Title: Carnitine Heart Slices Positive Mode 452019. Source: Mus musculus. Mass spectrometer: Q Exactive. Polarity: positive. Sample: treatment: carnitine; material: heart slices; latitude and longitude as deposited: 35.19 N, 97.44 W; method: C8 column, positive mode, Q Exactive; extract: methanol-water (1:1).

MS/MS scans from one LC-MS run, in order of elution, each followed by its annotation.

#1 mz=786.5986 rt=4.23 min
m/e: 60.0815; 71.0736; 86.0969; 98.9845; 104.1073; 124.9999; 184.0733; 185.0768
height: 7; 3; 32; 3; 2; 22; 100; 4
assignment: C3H10N+; -; C5H12N+; -; -; C2H6O4P+; -; -
phosphatidylcholine; PC 36:2; C44H84NO8P; [M+H]+.

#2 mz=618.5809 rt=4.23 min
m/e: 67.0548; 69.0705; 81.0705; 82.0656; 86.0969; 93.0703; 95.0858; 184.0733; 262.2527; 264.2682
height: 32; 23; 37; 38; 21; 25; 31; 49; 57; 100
assignment: C5H7+; C5H9+; C6H9+; C5H8N+; -; C7H9+; C7H11+; -; C18H32N+; C18H34N+
Level 3: Cer 40:3;O2 | C40H75NO3 | [M+H]+.

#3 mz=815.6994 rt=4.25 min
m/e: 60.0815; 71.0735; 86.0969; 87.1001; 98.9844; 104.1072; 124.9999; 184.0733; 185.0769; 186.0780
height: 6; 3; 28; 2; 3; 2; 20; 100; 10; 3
assignment: C3H10N+; -; C5H12N+; -; -; -; C2H6O4P+; -; -; -
Fragments are those of a sphingomyelin. Mass fits SM 42:1;O2, C47H95N2O6P, as [M+H]+.

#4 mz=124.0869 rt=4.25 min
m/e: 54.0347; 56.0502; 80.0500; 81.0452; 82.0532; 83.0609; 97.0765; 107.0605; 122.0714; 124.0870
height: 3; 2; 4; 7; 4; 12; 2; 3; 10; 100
assignment: C3H4N+; C3H6N+; C5H6N+; C4H5N2+; -; C4H7N2+; C5H9N2+; C6H7N2+; -; C6H10N3+ precursor
The ion is C6H10N3+. Confidence 1.00.

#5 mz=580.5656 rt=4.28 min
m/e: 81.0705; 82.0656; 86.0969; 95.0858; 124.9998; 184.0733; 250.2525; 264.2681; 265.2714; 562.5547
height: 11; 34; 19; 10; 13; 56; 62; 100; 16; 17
assignment: C6H9+; C5H8N+; -; C7H11+; -; -; C17H32N+; C18H34N+; -; C37H72NO2+
ceramide; Cer 37:1;O2; C37H73NO3; [M+H]+.

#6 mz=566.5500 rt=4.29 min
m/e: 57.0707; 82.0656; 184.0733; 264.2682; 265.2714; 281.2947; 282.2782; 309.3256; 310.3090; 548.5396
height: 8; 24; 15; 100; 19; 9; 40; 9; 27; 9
assignment: C4H9+; C5H8N+; -; C18H34N+; -; -; -; -; -; C36H70NO2+
[M+H]+ of Cer 18:1;O2/18:0, C36H71NO3 (rule-based lipid annotation).

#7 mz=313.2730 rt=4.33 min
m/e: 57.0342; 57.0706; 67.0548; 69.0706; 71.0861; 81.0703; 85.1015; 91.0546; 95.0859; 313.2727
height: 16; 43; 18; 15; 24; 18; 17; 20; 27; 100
assignment: C3H5O+; C4H9+; C5H7+; C5H9+; C5H11+; C6H9+; C6H13+; C7H7+; C7H11+; C19H37O3+ precursor
The ion is C19H37O3+. Class: Glycerolipids. Confidence 1.00.

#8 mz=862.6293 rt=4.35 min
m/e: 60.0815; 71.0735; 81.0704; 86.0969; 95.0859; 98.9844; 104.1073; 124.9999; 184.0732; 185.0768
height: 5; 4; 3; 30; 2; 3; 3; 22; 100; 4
assignment: C3H10N+; -; -; C5H12N+; -; -; -; C2H6O4P+; -; -
[M+H]+ of PC 42:6, C50H88NO8P (rule-based lipid annotation).

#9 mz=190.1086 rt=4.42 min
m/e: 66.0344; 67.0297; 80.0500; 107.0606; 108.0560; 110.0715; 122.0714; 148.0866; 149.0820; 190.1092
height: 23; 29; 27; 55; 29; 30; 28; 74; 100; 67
assignment: C4H4N+; C3H3N2+; C5H6N+; C6H7N2+; C5H6N3+; C5H8N3+; C6H8N3+; C8H10N3+; C7H9N4+; C9H12N5+ precursor
The ion is C9H12N5+. Confidence 0.98.

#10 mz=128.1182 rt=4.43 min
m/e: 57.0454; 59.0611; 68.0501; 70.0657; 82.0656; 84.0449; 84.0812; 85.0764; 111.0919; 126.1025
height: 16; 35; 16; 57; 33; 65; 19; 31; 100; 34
assignment: C2H5N2+; C2H7N2+; C4H6N+; C4H8N+; C5H8N+; -; C5H10N+; C4H9N2+; C6H11N2+; -
The ion is C6H14N3+. Confidence 0.99.

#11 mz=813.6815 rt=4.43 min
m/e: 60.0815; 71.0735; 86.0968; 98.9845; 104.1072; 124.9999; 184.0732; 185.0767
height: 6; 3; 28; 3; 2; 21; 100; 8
assignment: C3H10N+; -; C5H12N+; -; -; C2H6O4P+; -; -
[M+H]+ of SM 42:2;O2, C47H93N2O6P (rule-based lipid annotation).

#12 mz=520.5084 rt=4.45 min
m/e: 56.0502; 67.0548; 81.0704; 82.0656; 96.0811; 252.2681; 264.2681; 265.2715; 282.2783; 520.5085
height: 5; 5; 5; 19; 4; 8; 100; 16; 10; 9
assignment: C3H6N+; C5H7+; C6H9+; C5H8N+; -; C17H34N+; C18H34N+; -; -; C34H66NO2+ precursor
[M+H-H2O]+ of Cer 18:1;O2/16:0, C34H67NO3 (rule-based lipid annotation).

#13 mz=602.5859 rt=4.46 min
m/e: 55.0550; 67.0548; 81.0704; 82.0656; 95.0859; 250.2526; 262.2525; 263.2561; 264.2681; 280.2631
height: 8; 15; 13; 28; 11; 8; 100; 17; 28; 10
assignment: C4H7+; C5H7+; C6H9+; C5H8N+; C7H11+; C17H32N+; C18H32N+; -; C18H34N+; C18H34NO+
The ion is C40H76NO2+. Confidence 1.00.

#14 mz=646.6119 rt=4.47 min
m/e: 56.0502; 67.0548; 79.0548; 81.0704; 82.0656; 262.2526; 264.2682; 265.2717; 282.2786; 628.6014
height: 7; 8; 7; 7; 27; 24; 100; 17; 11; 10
assignment: C3H6N+; C5H7+; C6H7+; C6H9+; C5H8N+; C18H32N+; C18H34N+; -; C18H36NO+; C42H78NO2+
ceramide; Cer 18:1;O2/24:2; C42H79NO3; [M+H]+.

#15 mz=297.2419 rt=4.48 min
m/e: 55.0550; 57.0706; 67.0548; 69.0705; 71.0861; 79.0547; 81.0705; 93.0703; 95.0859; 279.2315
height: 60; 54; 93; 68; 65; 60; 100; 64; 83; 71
assignment: C4H7+; C4H9+; C5H7+; C5H9+; C5H11+; C6H7+; C6H9+; C7H9+; C7H11+; C18H31O2+
The ion is C18H33O3+. Confidence 1.00.

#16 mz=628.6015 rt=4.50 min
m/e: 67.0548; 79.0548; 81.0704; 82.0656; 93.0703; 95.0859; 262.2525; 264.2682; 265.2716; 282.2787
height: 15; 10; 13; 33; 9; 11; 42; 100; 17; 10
assignment: C5H7+; C6H7+; C6H9+; C5H8N+; C7H9+; C7H11+; C18H32N+; C18H34N+; -; C18H36NO+
[M+H-H2O]+ of Cer 42:3;O2, C42H79NO3 (rule-based lipid annotation).

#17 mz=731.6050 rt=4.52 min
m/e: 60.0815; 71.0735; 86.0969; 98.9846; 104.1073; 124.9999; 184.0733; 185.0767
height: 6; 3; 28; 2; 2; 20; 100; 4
assignment: C3H10N+; -; C5H12N+; -; -; C2H6O4P+; -; -
Fragments are those of a sphingomyelin. Mass fits SM 36:1;O2, C41H83N2O6P, as [M+H]+.

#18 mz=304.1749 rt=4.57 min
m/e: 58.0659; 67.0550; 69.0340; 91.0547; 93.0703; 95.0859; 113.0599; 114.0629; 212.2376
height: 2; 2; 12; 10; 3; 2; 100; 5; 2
assignment: -; -; C4H5O+; C7H7+; -; -; C6H9O2+; -; -
The ion is C14H26NO6+. Confidence 1.00.

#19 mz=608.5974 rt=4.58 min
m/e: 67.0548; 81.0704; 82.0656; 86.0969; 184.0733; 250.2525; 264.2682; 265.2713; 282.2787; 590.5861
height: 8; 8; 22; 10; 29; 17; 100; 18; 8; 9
assignment: C5H7+; C6H9+; C5H8N+; -; -; C17H32N+; C18H34N+; -; C18H36NO+; C39H76NO2+
Cer 18:1;O2/21:0, C39H77NO3, [M+H]+; ceramide by its class-specific fragments.

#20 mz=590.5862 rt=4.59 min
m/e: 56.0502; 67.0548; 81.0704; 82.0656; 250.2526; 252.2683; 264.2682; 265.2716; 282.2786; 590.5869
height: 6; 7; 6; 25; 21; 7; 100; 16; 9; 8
assignment: C3H6N+; C5H7+; C6H9+; C5H8N+; C17H32N+; C17H34N+; C18H34N+; -; C18H36NO+; C39H76NO2+ precursor
Lipid: Cer 18:1;O2/21:0 (C39H77NO3, [M+H-H2O]+).

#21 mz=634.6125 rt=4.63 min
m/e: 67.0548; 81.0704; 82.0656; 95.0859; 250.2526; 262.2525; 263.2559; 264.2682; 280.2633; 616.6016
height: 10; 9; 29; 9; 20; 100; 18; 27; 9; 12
assignment: C5H7+; C6H9+; C5H8N+; C7H11+; C17H32N+; C18H32N+; -; C18H34N+; C18H34NO+; C41H78NO2+
Ion C41H80NO3+, likely [M+H]+ of C41H79NO3; structure open. Confidence 0.97.

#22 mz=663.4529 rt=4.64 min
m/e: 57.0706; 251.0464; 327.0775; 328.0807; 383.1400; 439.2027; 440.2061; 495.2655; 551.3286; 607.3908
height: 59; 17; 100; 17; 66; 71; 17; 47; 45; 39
assignment: -; -; C18H16O4P+; -; C22H24O4P+; C26H32O4P+; -; C30H40O4P+; C34H48O4P+; C38H56O4P+
Level 3: C42H63O4P | [M+H]+ | Tris(2,4-di-tert-butylphenyl)phosphate or isomer | CC(C)(C)c1ccc(OP(=O)(Oc2ccc(C(C)(C)C)cc2C(C)(C)C)Oc2ccc(C(C)(C)C)cc2C(C)(C)C)c(C(C)(C)C)c1

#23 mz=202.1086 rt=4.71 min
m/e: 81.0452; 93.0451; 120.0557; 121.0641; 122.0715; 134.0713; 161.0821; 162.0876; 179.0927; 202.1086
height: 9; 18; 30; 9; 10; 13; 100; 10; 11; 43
assignment: C4H5N2+; C5H5N2+; C6H6N3+; -; C6H8N3+; C7H8N3+; C8H9N4+; -; -; C10H12N5+ precursor
The ion is C10H12N5+. Confidence 0.99.

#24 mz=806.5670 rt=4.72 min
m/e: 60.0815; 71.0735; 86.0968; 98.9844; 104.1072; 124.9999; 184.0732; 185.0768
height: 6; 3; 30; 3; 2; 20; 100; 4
assignment: C3H10N+; -; C5H12N+; -; -; C2H6O4P+; -; -
PC 38:6, C46H80NO8P, [M+H]+; phosphatidylcholine by its class-specific fragments. Only the total of carbons and double bonds is known.

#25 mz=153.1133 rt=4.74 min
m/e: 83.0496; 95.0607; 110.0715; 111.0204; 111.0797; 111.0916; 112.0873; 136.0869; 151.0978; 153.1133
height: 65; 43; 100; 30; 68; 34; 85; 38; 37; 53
assignment: -; C5H7N2+; C5H8N3+; -; -; C6H11N2+; C5H10N3+; C7H10N3+; -; C7H13N4+ precursor
The ion is C7H13N4+. Confidence 0.97.

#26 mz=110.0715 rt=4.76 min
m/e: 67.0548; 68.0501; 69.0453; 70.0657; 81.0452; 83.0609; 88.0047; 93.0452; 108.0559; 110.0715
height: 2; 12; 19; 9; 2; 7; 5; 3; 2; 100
assignment: -; C4H6N+; C3H5N2+; C4H8N+; C4H5N2+; C4H7N2+; -; C5H5N2+; -; -
The ion is C5H8N3+. Confidence 1.00.

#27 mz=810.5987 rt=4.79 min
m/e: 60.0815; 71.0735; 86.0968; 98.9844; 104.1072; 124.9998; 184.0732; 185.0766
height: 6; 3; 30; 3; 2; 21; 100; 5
assignment: C3H10N+; -; C5H12N+; -; -; C2H6O4P+; -; -
Lipid: PC 38:4 (C46H84NO8P, [M+H]+).

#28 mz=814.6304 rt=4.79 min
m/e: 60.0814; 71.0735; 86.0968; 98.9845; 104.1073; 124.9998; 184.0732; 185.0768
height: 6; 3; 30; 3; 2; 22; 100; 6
assignment: C3H10N+; -; C5H12N+; -; -; C2H6O4P+; -; -
PC 38:2, C46H88NO8P, [M+H]+; phosphatidylcholine by its class-specific fragments.

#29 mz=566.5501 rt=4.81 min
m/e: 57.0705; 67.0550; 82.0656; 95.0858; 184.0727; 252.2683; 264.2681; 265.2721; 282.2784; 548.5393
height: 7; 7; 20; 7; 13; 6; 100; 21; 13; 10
assignment: C4H9+; C5H7+; C5H8N+; C7H11+; -; C17H34N+; C18H34N+; -; -; C36H70NO2+
Lipid: Cer 18:1;O2/18:0 (C36H71NO3, [M+H]+).

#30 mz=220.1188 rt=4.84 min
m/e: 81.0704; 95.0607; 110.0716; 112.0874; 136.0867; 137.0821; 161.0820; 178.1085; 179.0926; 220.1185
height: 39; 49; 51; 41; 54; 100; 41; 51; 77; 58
assignment: C6H9+; C5H7N2+; C5H8N3+; C5H10N3+; C7H10N3+; C6H9N4+; C8H9N4+; C8H12N5+; C8H11N4O+; C10H14N5O+ precursor
Tentative composition C10H14N5O+. Confidence 0.69.
